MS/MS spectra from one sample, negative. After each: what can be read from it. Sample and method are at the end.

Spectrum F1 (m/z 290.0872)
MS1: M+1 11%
63.0508	2
101.0236	2
110.1192	2
128.0337	100	C5H6NO3-
153.8848	2
170.0448	4	C7H8NO4-
200.0552	50	C8H10NO5- loss of C3H6O3
212.0553	2
274.7025	2
290.0863	9	C11H16NO8- (precursor)
-> Ion C11H16NO8-, likely [M-H]- of C11H17NO8; structure open. Likely class: Carboxylic acids and derivatives. Retention 511 s. CE 30.
Structure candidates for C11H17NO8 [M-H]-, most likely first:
  N-Fructosyl pyroglutamate, O=C(O)C1CCC(=O)N1CC1(O)OC(CO)C(O)C1O, p=0.30
  O=C(O)C1CCC(=O)N1CC1(O)OCC(O)C(O)C1O, p=0.17
  O=C(CN1C(=O)CCC1C(=O)O)C(O)C(O)C(O)CO, p=0.05
  other, p=0.48

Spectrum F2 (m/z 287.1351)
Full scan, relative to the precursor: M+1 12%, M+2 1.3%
74.0230	68	C2H4NO2-
74.0448	4
113.0338	6	C4H5N2O2-
126.0546	15	C6H8NO2-
129.1016	41	C6H13N2O-
153.0663	7	C7H9N2O2-
155.0802	5	C7H11N2O2-
165.1013	8	C9H13N2O-
166.0970	14	C8H12N3O-
173.0915	30	C7H13N2O3-
184.1081	17	C8H14N3O2-
195.0757	9	C9H11N2O3- loss of C2H8N2O2
197.7833	10
209.0928	6	C10H13N2O3- loss of CH6N2O2
212.1034	8
226.1203	5
240.7428	5
253.0819	40
270.1083	34	C11H16N3O5- loss of NH3
287.1348	100	C11H19N4O5- (precursor)
-> Composition C11H19N4O5-; not identified further. Possibly formed in the source. Retention 512 s. CE 30.

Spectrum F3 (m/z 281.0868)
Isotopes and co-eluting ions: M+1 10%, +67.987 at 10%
59.0123	7	C2H3O2-
71.0121	34	C3H3O2-
85.0279	39	C4H5O2-
87.0074	8	C3H3O3-
113.0227	100	C5H5O3-
186.0235	4
198.2112	22
205.0716	6
215.2519	4
242.8220	4
281.0869	64	C10H17O9- (precursor)
-> Ion C10H17O9-, likely [M-H]- of C10H18O9; structure open. Retention 512 s. CE 30.

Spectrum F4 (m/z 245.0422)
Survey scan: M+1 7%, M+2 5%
78.9575	29	O3P-
96.9683	1
152.9942	80	C3H6O5P- loss of C3H8O3
171.0049	35	C3H8O6P- loss of C3H6O2
245.0422	100	C6H14O8P- (precursor)
-> Composition C6H14O8P-; not identified further. Retention 521 s. CE 30.

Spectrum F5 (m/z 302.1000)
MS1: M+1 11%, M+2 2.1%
78.9574	9	O3P-
152.9944	7	C3H6O5P-
168.0416	19	C4H11NO4P-
171.0051	2
242.0788	100	C7H17NO6P- loss of C2H4O2
-> Composition C9H21NO8P-; not identified further. Likely class: Organic phosphoric acids and derivatives. Retention 522 s. CE 30.
Structure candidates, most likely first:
  Glycero-3-phosphocholine, C[N+](C)(C)CCOP(=O)([O-])OCC(O)CO as [M+HCOO]-, p=0.28
  CN(C)CCOP(=O)(O)OCC(O)CO as [M+CH3COO]-, p=0.09
  beta-glycerylphosphocholine, C[N+](C)(C)CCOP(=O)([O-])OC(CO)CO as [M+HCOO]-, p=0.05
  other, p=0.58

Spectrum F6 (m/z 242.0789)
58.0284	3	C2H4NO-
70.0282	6	C3H4NO-
78.9574	68	O3P-
109.0393	1
114.0544	26	C5H8NO2-
127.0498	7
152.9943	24	C3H6O5P- loss of C4H11NO
168.0416	73	C4H11NO4P- loss of C3H6O2
171.0049	6	C3H8O6P- loss of C4H9N
242.0793	100	C7H17NO6P- (precursor)
-> Composition C7H17NO6P-; not identified further. Retention 522 s. CE 30.

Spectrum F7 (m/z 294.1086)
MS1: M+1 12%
53.0563	5
70.0282	25	C3H4NO-
71.0236	10	C2H3N2O-
73.0391	9	C2H5N2O-
96.0074	100	C4H2NO2-
107.0484	7	C7H7O-
114.0181	62	C4H4NO3-
137.1433	6
162.0538	9	C9H8NO2-
164.0379	6
179.0806	42	C9H11N2O2-
203.9452	9
276.0980	28	C13H14N3O4- loss of H2O
294.1089	47	C13H16N3O5- (precursor)
-> Composition C13H16N3O5-; not identified further. Retention 526 s. CE 30.

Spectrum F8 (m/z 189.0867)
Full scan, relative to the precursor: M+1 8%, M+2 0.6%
58.0282	3
74.0231	14	C2H4NO2-
84.0440	3
88.0387	2
99.0548	4
100.9244	3
101.0704	34	C4H9N2O- loss of C3H4O3
115.9196	1
116.9192	2
127.0497	8	C5H7N2O2- loss of C2H6O2
127.0861	2
145.0602	100	C5H9N2O3- loss of C2H4O
189.0867	13	C7H13N2O4- (precursor)
-> Composition C7H13N2O4-; not identified further. Retention 528 s. CE 30.

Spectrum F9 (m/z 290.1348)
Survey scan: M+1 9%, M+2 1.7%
74.0232	52	C2H4NO2-
104.0337	35	C3H6NO3-
115.0181	4
141.1026	9	C7H13N2O-
155.0808	5	C7H11N2O2-
159.1151	4
185.0921	6	C8H13N2O3-
186.1234	37	C8H16N3O2-
198.1236	44	C9H16N3O2- loss of C2H4O4
199.0671	14
203.1029	14	C8H15N2O4- loss of C3H5NO2
230.1139	16
260.1241	85	C10H18N3O5- loss of CH2O
266.0700	4
290.1347	100	C11H20N3O6- (precursor)
-> Composition C11H20N3O6-; not identified further. Likely class: Polypeptides. Retention 529 s. CE 30.

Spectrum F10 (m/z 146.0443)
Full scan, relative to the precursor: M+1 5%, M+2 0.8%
54.0424	2
102.0544	100	C4H8NO2- loss of CO2
128.0337	42	C5H6NO3- loss of H2O
146.0444	25	C5H8NO4- (precursor)
-> [M-H]- of C5H9NO4: glutamic acid, NC(CCC(=O)O)C(=O)O. Retention 535 s. CE 30.
Structure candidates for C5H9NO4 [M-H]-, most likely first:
  glutamic acid, NC(CCC(=O)O)C(=O)O, p=0.94
  other, p=0.06

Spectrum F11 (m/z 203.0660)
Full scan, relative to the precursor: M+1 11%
71.0121	9	C3H3O2-
73.9955	1
87.0548	100	C3H7N2O-
88.0388	96	C3H6NO2-
114.0177	2
115.0021	34	C4H3O4- loss of C3H8N2O
115.0860	10	C5H11N2O- loss of C2O4
141.0651	3
142.1373	1
159.0760	69	C6H11N2O3- loss of CO2
167.0449	9	C7H7N2O3- loss of 2 H2O
185.0554	8	C7H9N2O4- loss of H2O
203.0659	53	C7H11N2O5- (precursor)
-> Composition C7H11N2O5-; not identified further. Retention 544 s. CE 30.

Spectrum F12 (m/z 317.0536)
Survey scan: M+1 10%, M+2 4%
58.9684	1
78.9841	1	CH3O2S-
80.9637	8	HO3S-
88.0387	1
94.9792	3	CH3O3S-
125.0233	1	C6H5O3-
127.0493	1
148.9893	1	C4H5O4S-
152.9844	2	C3H5O5S-
164.9849	4	C4H5O5S-
184.0703	1
225.0063	12	C6H9O7S- loss of C3H8O3
229.9469	1
290.8423	1
317.0535	100	C9H17O10S- (precursor)
-> Ion C9H17O10S-, likely [M-H]- of C9H18O10S; structure open. Retention 547 s. CE 30.
Structure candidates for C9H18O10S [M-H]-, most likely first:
  O=S(=O)(O)CC1OC(OCC(O)CO)C(O)C(O)C1O, p=0.44
  O=S(=O)(O)CC1OC(OC(CO)CO)C(O)C(O)C1O, p=0.19
  other, p=0.37

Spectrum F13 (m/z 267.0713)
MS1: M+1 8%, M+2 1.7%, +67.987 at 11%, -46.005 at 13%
59.0123	15	C2H3O2-
71.0122	25	C3H3O2-
75.0072	14	C2H3O3-
85.0280	26	C4H5O2-
87.0071	10	C3H3O3-
89.0228	7	C3H5O3-
95.0116	5	C5H3O2-
99.0072	8	C4H3O3-
103.0018	2
107.9642	2
113.0228	48	C5H5O3-
115.0026	2	C4H3O4-
117.0181	2	C4H5O4-
129.0178	2
249.0607	7	C9H13O8- loss of H2O
267.0714	100	C9H15O9- (precursor)
-> Composition C9H15O9-; not identified further. Retention 550 s. CE 30.

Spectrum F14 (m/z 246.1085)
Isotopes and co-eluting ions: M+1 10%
58.0282	2
70.0283	8	C3H4NO-
74.0232	70	C2H4NO2-
87.0550	4
99.0552	3
127.0498	10	C5H7N2O2-
140.0812	23	C6H10N3O-
141.0654	20	C6H9N2O2-
145.0613	2
158.0914	3
185.0555	8	C7H9N2O4- loss of C2H7NO
202.0821	100	C7H12N3O4- loss of C2H4O
246.1085	43	C9H16N3O5- (precursor)
-> Ion C9H16N3O5-, likely [M-H]- of C9H17N3O5; structure open. Likely class: Carboxylic acids and derivatives. Retention 550 s. CE 30.

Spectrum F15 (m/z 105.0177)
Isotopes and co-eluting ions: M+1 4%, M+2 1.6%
59.0124	20	C2H3O2- loss of CH2O2
72.9914	18	C2HO3- loss of CH4O
75.0069	63	C2H3O3- loss of CH2O
105.0177	100	C3H5O4- (precursor)
-> Composition C3H5O4-; not identified further. Retention 555 s. CE 30.

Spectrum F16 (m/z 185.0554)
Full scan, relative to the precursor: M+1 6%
64.0038	6
85.0393	7	C3H5N2O-
98.0231	15	C4H4NO2- loss of C3H5NO2
100.9815	6
102.1212	6
109.0151	7
113.0340	100	C4H5N2O2- loss of C3H4O2
124.0389	11	C6H6NO2- loss of CH3NO2
141.0653	50	C6H9N2O2- loss of CO2
168.0288	70	C7H6NO4- loss of NH3
185.0549	44	C7H9N2O4- (precursor)
-> Tentative composition C7H9N2O4-. Likely class: Carboxylic acids and derivatives. Possibly formed in the source. Retention 556 s. CE 30.

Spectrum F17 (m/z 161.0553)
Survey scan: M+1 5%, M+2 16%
58.0283	1	C2H4NO-
59.0123	7
71.0122	2
73.0278	9
74.0232	41	C2H4NO2- glycinate
85.0279	6
85.0392	2	C3H5N2O- loss of C2H4O3
87.0072	2
87.0549	25	C3H7N2O- loss of C2H2O3
99.0547	2	C4H7N2O- loss of CH2O3
101.0222	1
116.9268	2
131.0446	100	C4H7N2O3- loss of CH2O
161.0561	16	C5H9N2O4- (precursor)
-> Level 2: Serylglycine | C5H10N2O4 | [M-H]- | C(=O)(NCC(=O)O)C(N)CO. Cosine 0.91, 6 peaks. Retention 557 s. CE 30.

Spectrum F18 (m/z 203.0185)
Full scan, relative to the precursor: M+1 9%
69.0330	46	C4H5O-
71.0123	32	C3H3O2-
72.9911	3
74.0232	3
85.0275	4	C4H5O2-
87.0070	11	C3H3O3-
88.0387	11
97.0279	79	C5H5O2-
115.0020	12	C4H3O4- loss of C3H4O3
128.0342	3
129.0176	4	C5H5O4- loss of C2H2O3
135.0472	30
141.0180	20	C6H5O4- loss of CH2O3
141.0651	4
144.8938	3
168.0290	5
185.0553	12
186.0063	3
203.0184	100	C7H7O7- (precursor)
-> Ion C7H7O7-, likely [M-H]- of C7H8O7; structure open. Retention 562 s. CE 30.
Structure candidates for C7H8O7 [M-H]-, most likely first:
  O=C(O)CC(O)C1OC(=O)C(O)=C1O, p=0.24
  Daucic acid, O=C(O)C1=CC(O)C(O)C(C(=O)O)O1, p=0.12
  other, p=0.64

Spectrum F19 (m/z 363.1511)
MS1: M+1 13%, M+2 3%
73.0391	11	C2H5N2O-
74.0232	12	C2H4NO2-
99.0549	8	C4H7N2O-
104.0337	64	C3H6NO3-
111.0185	7	C4H3N2O2-
113.0341	27	C4H5N2O2-
117.0655	9	C4H9N2O2-
131.0450	13	C4H7N2O3-
144.0764	29	C5H10N3O2-
170.0559	9	C6H8N3O3-
188.0676	7
201.0979	8	C7H13N4O3-
202.9268	8
213.0981	67	C8H13N4O3-
231.1076	13	C8H15N4O4-
232.0915	9	C8H14N3O5-
245.0893	59
275.0983	9
289.1144	58
301.1147	8
319.1246	100	C11H19N4O7- loss of C2H4O
363.1505	77	C13H23N4O8- (precursor)
-> Composition C13H23N4O8-; not identified further. Retention 562 s. CE 30.

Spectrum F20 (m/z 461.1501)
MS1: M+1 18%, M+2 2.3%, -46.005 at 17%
54.0248	3
59.0124	39	C2H3O2-
63.9336	3
71.0122	23	C3H3O2-
87.0073	3
89.0229	27	C3H5O3-
101.0230	27	C4H5O3-
113.0228	13	C5H5O3-
119.0330	6	C4H7O4-
125.0231	5	C6H5O3-
143.0343	4
179.0549	13	C6H11O6-
182.0973	4
202.8810	3
235.0808	5	C9H15O7-
252.8325	3
289.8307	4
332.2072	4
415.1438	100	C15H27O13- loss of CH2O2
-> Composition C16H29O15-; not identified further. Retention 563 s. CE 30.

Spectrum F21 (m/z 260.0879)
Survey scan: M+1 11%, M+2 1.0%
71.0123	14	C3H3O2-
73.0388	4	C2H5N2O-
88.0388	24	C3H6NO2-
96.0070	4	C4H2NO2-
102.0544	14	C4H8NO2-
113.0343	34	C4H5N2O2-
114.0177	4	C4H4NO3-
115.0021	28	C4H3O4-
127.0494	19	C5H7N2O2-
128.0337	64	C5H6NO3-
131.0445	36	C4H7N2O3-
132.0283	3	C4H6NO4-
144.0762	52	C5H10N3O2-
145.0602	38	C5H9N2O3-
146.0441	20	C5H8NO4-
167.0444	6	C7H7N2O3- loss of C2H7NO3
168.0290	13	C7H6NO4- loss of C2H8N2O2
199.0712	14	C8H11N2O4- loss of CH3NO2
216.0978	16	C8H14N3O4- loss of CO2
242.0770	14	C9H12N3O5- loss of H2O
243.0576	3
260.0878	100	C9H14N3O6- (precursor)
-> Ion C9H14N3O6-, likely [M-H]- of C9H15N3O6; structure open. Retention 564 s. CE 30.
Structure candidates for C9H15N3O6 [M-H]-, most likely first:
  Gly-Gly-Glu, NCC(=O)NCC(=O)NC(CCC(=O)O)C(=O)O, p=0.06
  Asn-Glu, NC(=O)CC(N)C(=O)NC(CCC(=O)O)C(=O)O, p=0.04
  other, p=0.90

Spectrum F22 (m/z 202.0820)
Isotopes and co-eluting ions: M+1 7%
73.0392	64	C2H5N2O-
99.0551	2	C4H7N2O-
127.0498	51	C5H7N2O2- loss of C2H5NO2
128.0338	9	C5H6NO3- from *C(CCC(=N)O)C(=O)O
140.0814	100	C6H10N3O- loss of CH2O3
145.0604	33	C5H9N2O3- from *CC(N=C(O)CN)C(=O)O
158.0920	15	C6H12N3O2- loss of CO2
159.0008	2
166.0614	2	C7H8N3O2- loss of 2 H2O
184.0713	68	C7H10N3O3- loss of H2O
185.0556	2	C7H9N2O4- loss of NH3
202.0820	76	C7H12N3O4- (precursor)
-> [M-H]- of Glycyl-L-glutamine (C7H13N3O4); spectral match. N=C(O)CCC(N=C(O)CN)C(=O)O. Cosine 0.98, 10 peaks. Retention 564 s. CE 30.

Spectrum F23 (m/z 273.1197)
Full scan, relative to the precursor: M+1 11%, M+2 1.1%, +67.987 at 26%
73.0393	3
92.9223	2
101.0704	5	C4H9N2O-
119.9989	2
127.0497	80	C5H7N2O2-
128.0336	4	C5H6NO3-
140.0811	21	C6H10N3O-
145.0602	25	C5H9N2O3-
158.0917	9	C6H12N3O2-
170.0924	3	C7H12N3O2-
194.0925	4	C9H12N3O2- loss of CH5NO3
211.1203	14
255.1097	4
273.1194	100	C10H17N4O5- (precursor)
-> Composition C10H17N4O5-; not identified further. Retention 566 s. CE 30.

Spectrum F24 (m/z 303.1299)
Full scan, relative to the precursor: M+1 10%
96.0075	44	C4H2NO2-
100.0385	9	C4H6NO2-
114.0181	48	C4H4NO3-
131.0445	13	C4H7N2O3-
144.0765	100	C5H10N3O2-
145.0605	12	C5H9N2O3-
158.0924	9	C6H12N3O2-
188.1022	16	C7H14N3O3-
197.1021	10
218.1900	7
285.1100	17
303.1307	98	C11H19N4O6- (precursor)
-> Ion C11H19N4O6-, likely [M-H]- of C11H20N4O6; structure open. Retention 568 s. CE 30.
Structure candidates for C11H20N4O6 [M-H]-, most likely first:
  Thr-Ala-Asn, CC(NC(=O)C(N)C(C)O)C(=O)NC(CC(N)=O)C(=O)O, p=0.17
  Ala-Thr-Asn, CC(N)C(=O)NC(C(=O)NC(CC(N)=O)C(=O)O)C(C)O, p=0.08
  other, p=0.75

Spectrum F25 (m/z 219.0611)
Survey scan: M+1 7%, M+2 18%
54.0057	3
71.0124	23	C3H3O2-
71.0235	7	C2H3N2O-
73.0391	32	C2H5N2O-
88.0387	32	C3H6NO2-
103.0497	77	C3H7N2O2-
104.0338	85	C3H6NO3-
115.0020	51	C4H3O4-
145.0604	96	C5H9N2O3- loss of C2H2O3
150.1841	3
173.0436	14
175.0711	16	C6H11N2O4- loss of CO2
183.0391	4
201.0506	15	C7H9N2O5- loss of H2O
208.1975	4
219.0618	100	C7H11N2O6- (precursor)
-> Composition C7H11N2O6-; not identified further. Retention 568 s. CE 30.

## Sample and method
Acquired on: Thermo Q Exactive Plus Orbitrap
Preparation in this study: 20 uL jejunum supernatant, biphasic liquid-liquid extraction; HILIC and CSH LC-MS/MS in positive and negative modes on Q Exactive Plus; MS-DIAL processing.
Method: HILIC, negative mode
Run type: pooled QC
Run details: material: Jejunum
Dataset: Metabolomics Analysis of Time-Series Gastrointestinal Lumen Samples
